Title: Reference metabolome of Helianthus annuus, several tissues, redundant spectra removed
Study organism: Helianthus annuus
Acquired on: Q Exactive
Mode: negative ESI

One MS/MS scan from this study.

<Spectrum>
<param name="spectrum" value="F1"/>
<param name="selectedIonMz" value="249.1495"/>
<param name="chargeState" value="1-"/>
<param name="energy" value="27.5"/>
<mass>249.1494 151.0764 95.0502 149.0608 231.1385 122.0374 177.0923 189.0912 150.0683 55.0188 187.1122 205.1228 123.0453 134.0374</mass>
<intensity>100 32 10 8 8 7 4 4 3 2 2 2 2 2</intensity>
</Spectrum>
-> Ion formula C15H21O3-; adduct and structure open.
Peak formulas, by exact mass: 55.0188: C3H3O- loss of C12H18O2 | 95.0502: C6H7O- loss of C9H14O2 | 122.0374: C7H6O2-• | 123.0453: C7H7O2- loss of C8H14O | 149.0608: C9H9O2- loss of C6H12O | 150.0683: C9H10O2-• | 151.0764: C9H11O2- loss of C6H10O | 177.0923: C11H13O2- loss of C4H8O | 249.1494: C15H21O3- precursor
